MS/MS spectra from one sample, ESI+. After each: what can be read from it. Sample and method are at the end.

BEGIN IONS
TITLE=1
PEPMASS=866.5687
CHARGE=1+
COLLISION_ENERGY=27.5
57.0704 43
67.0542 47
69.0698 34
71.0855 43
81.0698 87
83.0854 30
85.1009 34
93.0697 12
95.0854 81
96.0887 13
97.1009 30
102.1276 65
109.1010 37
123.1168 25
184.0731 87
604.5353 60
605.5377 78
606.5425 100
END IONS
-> The ion is best explained as C51H81NO8P+. Eluted at 1026 s.
Peak assignments: 57.0704: C4H9+; 67.0542: C5H7+; 69.0698: C5H9+; 71.0855: C5H11+; 81.0698: C6H9+; 83.0854: C6H11+; 85.1009: C6H13+; 93.0697: C7H9+; 95.0854: C7H11+; 97.1009: C7H13+; 102.1276: C6H16N+; 109.1010: C8H13+; 123.1168: C9H15+; 605.5377: C38H71NO4+•; 606.5425: C38H72NO4+

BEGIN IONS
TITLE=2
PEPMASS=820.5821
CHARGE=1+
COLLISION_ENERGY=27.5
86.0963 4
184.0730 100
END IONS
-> C47H83NO8P+; most likely C47H82NO8P as [M+H]+. No structure assigned. Eluted at 1024 s.
Peak assignments: 86.0963: C5H12N+

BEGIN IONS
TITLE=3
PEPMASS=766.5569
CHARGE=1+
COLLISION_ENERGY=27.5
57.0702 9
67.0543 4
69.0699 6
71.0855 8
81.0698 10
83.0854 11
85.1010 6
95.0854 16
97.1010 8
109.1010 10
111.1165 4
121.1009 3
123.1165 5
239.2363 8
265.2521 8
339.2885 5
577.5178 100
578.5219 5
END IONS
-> Lipid: PG 34:1 (C40H77O10P, [M+NH4]+). Eluted at 1028 s.
Peak assignments: 57.0702: C4H9+; 67.0543: C5H7+; 69.0699: C5H9+; 71.0855: C5H11+; 81.0698: C6H9+; 83.0854: C6H11+; 85.1010: C6H13+; 95.0854: C7H11+; 97.1010: C7H13+; 109.1010: C8H13+; 123.1165: C9H15+; 239.2363: C16H31O+; 265.2521: C18H33O+; 339.2885: C21H39O3+; 577.5178: C37H69O4+

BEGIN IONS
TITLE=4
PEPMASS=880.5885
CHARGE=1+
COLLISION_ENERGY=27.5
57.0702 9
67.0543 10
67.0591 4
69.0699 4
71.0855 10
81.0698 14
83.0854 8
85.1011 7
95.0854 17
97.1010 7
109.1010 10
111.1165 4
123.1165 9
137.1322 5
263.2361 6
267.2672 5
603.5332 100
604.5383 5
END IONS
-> phosphatidylinositol; PI 36:2; C45H83O13P; [M+NH4]+. Eluted at 1027 s.
Peak assignments: 57.0702: C4H9+; 67.0543: C5H7+; 69.0699: C5H9+; 71.0855: C5H11+; 81.0698: C6H9+; 83.0854: C6H11+; 85.1011: C6H13+; 95.0854: C7H11+; 97.1010: C7H13+; 109.1010: C8H13+; 123.1165: C9H15+; 137.1322: C10H17+; 263.2361: C18H31O+; 267.2672: C18H35O+; 603.5332: C39H71O4+

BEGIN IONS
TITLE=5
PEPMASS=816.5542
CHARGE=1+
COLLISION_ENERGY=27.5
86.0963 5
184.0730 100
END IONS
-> Ion formula probably C47H79NO8P+. Eluted at 1028 s.
Peak assignments: 86.0963: C5H12N+

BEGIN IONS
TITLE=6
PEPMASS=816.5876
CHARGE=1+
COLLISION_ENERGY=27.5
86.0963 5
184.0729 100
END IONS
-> C48H83NO7P+; most likely C48H82NO7P as [M+H]+. No structure assigned. Class: Glycerophospholipids. Eluted at 1026 s.
Peak assignments: 86.0963: C5H12N+

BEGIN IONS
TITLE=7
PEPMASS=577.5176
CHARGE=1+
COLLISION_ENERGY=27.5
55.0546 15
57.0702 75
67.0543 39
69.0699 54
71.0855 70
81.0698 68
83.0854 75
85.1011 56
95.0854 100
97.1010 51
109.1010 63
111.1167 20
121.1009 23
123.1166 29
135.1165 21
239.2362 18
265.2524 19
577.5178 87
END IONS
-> Composition C37H69O4+; not identified further. Class: Glycerolipids. Co-elutes with scan 3, which gives this ion as a fragment: possibly formed in the source. Eluted at 1027 s.
Peak assignments: 55.0546: C4H7+; 57.0702: C4H9+; 67.0543: C5H7+; 69.0699: C5H9+; 71.0855: C5H11+; 81.0698: C6H9+; 83.0854: C6H11+; 85.1011: C6H13+; 95.0854: C7H11+; 97.1010: C7H13+; 109.1010: C8H13+; 111.1167: C8H15+; 121.1009: C9H13+; 123.1166: C9H15+; 135.1165: C10H15+; 239.2362: C16H31O+; 265.2524: C18H33O+; 577.5178: precursor

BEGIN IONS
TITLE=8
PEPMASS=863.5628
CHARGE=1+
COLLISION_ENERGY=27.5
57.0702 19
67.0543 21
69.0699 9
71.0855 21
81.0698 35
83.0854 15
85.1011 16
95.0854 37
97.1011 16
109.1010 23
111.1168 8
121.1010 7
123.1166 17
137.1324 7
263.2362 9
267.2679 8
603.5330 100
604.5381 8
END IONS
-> C45H84O13P+; most likely C45H83O13P as [M+H]+. No structure assigned. Eluted at 1028 s.
Peak assignments: 57.0702: C4H9+; 67.0543: C5H7+; 69.0699: C5H9+; 71.0855: C5H11+; 81.0698: C6H9+; 83.0854: C6H11+; 85.1011: C6H13+; 95.0854: C7H11+; 97.1011: C7H13+; 109.1010: C8H13+; 111.1168: C8H15+; 121.1010: C9H13+; 123.1166: C9H15+; 137.1324: C10H17+; 263.2362: C18H31O+; 267.2679: C18H35O+; 603.5330: C39H71O4+

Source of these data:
Mass spectrometer: Thermo Q Exactive Orbitrap
Sample metadata: method: positive mode; run type: pooled QC; treatment: Control Diet; genotype: WT; sample source: Heart; chromatography: Reversed phase; Imtakt Cadenza CD-C18 (150 x 2.1mm, 3um)
Study: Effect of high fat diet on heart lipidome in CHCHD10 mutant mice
